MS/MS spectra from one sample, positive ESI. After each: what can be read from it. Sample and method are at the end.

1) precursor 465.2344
120.081 100 C8H10N+
86.097 57 C5H12N+
215.139 30 C10H19N2O3+
223.108 29 C11H15N2O3+
197.129 10 C10H17N2O2+
84.045 8 C4H6NO+
129.066 7 C5H9N2O2+
157.134 7 C8H17N2O+
185.165 7 C10H21N2O+
136.076 7 C8H10NO+
Ion formula C22H33N4O7+; adduct and structure open. Likely class: Polypeptides. Estimated probability 0.95. Retention time: 4.1 min.

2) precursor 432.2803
89.060 100 C4H9O2+
133.086 72
86.097 65
177.112 18 C8H17O4+
415.254 17 C18H39O10+ (loss of NH3)
120.081 17
84.081 14
129.102 14
87.100 13
84.045 10
Ion formula C18H42NO10+; adduct and structure open. Likely class: Organooxygen compounds. Estimated probability 1.00. Retention time: 3.9 min.

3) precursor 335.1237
142.086 100 C7H12NO2+
125.060 70 C7H9O2+
97.065 20 C6H9O+
194.045 11 C9H8NO4+
176.034 8 C9H6NO3+
79.055 6 C6H7+
86.097 6 C5H12N+
299.102 5 C16H15N2O4+ (loss of 2 H2O)
81.071 5 C6H9+
Tentative composition C16H19N2O6+. Estimated probability 0.80. Retention time: 4.0 min.

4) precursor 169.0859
109.065 100 C7H9O+ (loss of C2H4O2)
81.070 39 C6H9+ (loss of C3H4O3)
123.081 31 C8H11O+ (loss of CH2O2)
111.044 13 C6H7O2+ (loss of C3H6O)
79.055 10 C6H7+ (loss of C3H6O3)
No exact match. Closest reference: Vanylglycol, COc1cc(C(O)CO)ccc1O ([M+H-H2O]+ 167.0703), shifted by +2.0157 (+H2). Ion formula C9H13O3+. The scaffold is a hypothesis. Retention time: 3.9 min.

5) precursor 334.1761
86.097 100 C5H12N+
116.071 74 C5H10NO2+
120.081 72 C8H10N+
157.134 53 C8H17N2O+
263.139 37 C14H19N2O3+ (loss of C3H5NO)
191.118 30 C11H15N2O+
141.102 28 C7H13N2O+
129.102 22 C6H13N2O+
150.058 22
84.081 22 C5H10N+
Tentative composition C17H24N3O4+. Estimated probability 0.54. Retention time: 3.5 min.
Candidates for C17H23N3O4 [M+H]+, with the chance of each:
Ala-Phe-Pro, CC(N)C(=O)NC(Cc1ccccc1)C(=O)N1CCCC1C(=O)O (0.11)
Phe-Ala-Pro, CC(NC(=O)C(N)Cc1ccccc1)C(=O)N1CCCC1C(=O)O (0.04)
something else (0.85)

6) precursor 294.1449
162.103 100 C9H12N3+
86.097 20 C5H12N+
84.081 9 C5H10N+
129.102 8 C6H13N2O+
201.031 6
120.081 5 C8H10N+
Ion C14H20N3O4+, likely [M+H]+ of C14H19N3O4; structure open. Estimated probability 0.89. Retention time: 3.7 min.

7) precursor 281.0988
86.097 100 C5H12N+
116.071 37 C5H10NO2+
233.095 17 C9H17N2O3S+ (loss of CH4S)
281.099 8 C10H21N2O3S2+ precursor
122.009 7 C3H8NS2+
140.107 6 C8H14NO+
216.069 5 C9H14NO3S+ (loss of CH7NS)
Ion C10H21N2O3S2+, likely [M+H]+ of C10H20N2O3S2; structure open. Likely class: Carboxylic acids and derivatives. Estimated probability 0.97. Retention time: 3.4 min.
Candidates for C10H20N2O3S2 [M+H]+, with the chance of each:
CCC(C)C(NC(=O)C(N)CSSC)C(=O)O (in silico) (0.15)
CSSCC(N)C(=O)NC(CC(C)C)C(=O)O (in silico) (0.05)
something else (0.80)

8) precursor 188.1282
83.086 100 C6H11+
111.081 99 C7H11O+ (loss of C2H7NO2)
125.096 91 C8H13O+ (loss of CH5NO2)
153.091 49 C9H13O2+ (loss of H2O + NH3)
171.102 31 C9H15O3+ (loss of NH3)
107.086 24 C8H11+ (loss of CH7NO3)
93.070 16 C7H9+ (loss of C2H9NO3)
170.117 6 C9H16NO2+ (loss of H2O)
Ion formula C9H18NO3+; adduct and structure open. Estimated probability 1.00. Retention time: 4.1 min.

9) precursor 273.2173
114.128 100 C7H16N+
273.219 11 C14H29N2O3+ precursor
113.060 6 C6H9O2+
81.034 6 C5H5O+
86.097 5 C5H12N+
211.097 5
Ion C14H29N2O3+, likely [M+H]+ of C14H28N2O3; structure open. Likely class: Carboxylic acids and derivatives. Estimated probability 0.99. Retention time: 4.0 min.

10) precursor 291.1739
132.084 100 C6H14NS+
84.081 39 C5H10N+
291.172 29 C13H27N2O3S+ precursor
86.097 5 C5H12N+
Ion C13H27N2O3S+, likely [M+H]+ of C13H26N2O3S; structure open. Likely class: Carboxylic acids and derivatives. Estimated probability 0.98. Retention time: 3.5 min.

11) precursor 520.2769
203.103 100 C8H15N2O4+
120.081 58 C8H10N+
86.097 23 C5H12N+
143.118 20 C7H15N2O+
350.171 18 C17H24N3O5+
171.113 12 C8H15N2O2+
217.134 7 C13H17N2O+
129.102 7 C6H13N2O+
245.130 7
84.081 6 C5H10N+
Ion C25H38N5O7+, likely [M+H]+ of C25H37N5O7; structure open. Likely class: Polypeptides. Estimated probability 0.94. Retention time: 4.0 min.

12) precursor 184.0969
124.076 100 C7H10NO+ (loss of C2H4O2)
184.097 56 C9H14NO3+ precursor
166.086 27 C9H12NO2+ (loss of H2O)
138.091 24 C8H12NO+ (loss of CH2O2)
110.060 7 C6H8NO+ (loss of C3H6O2)
Ion C9H14NO3+, likely [M+H]+ of C9H13NO3; structure open. Estimated probability 0.91. Retention time: 3.9 min.
Candidates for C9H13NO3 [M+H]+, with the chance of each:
CC1(C)OC(=O)C2C(=O)NCCC21 (0.07)
O=C(O)CC12CCCN1C(=O)CC2 (in silico) (0.04)
something else (0.89)

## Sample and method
Source given for the study: environmental samples
Instrument: Q Exactive
Preparation in this study: Seawater organic matter extracted (PPL solid phase extraction); LC-MS/MS on Q Exactive, positive mode, DDA versus IODA acquisition.
Study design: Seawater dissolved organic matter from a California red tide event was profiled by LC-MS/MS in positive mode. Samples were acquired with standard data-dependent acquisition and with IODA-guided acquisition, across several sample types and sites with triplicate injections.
Sample: material: seawater dissolved organic matter; method: DDA acquisition, positive mode
Study: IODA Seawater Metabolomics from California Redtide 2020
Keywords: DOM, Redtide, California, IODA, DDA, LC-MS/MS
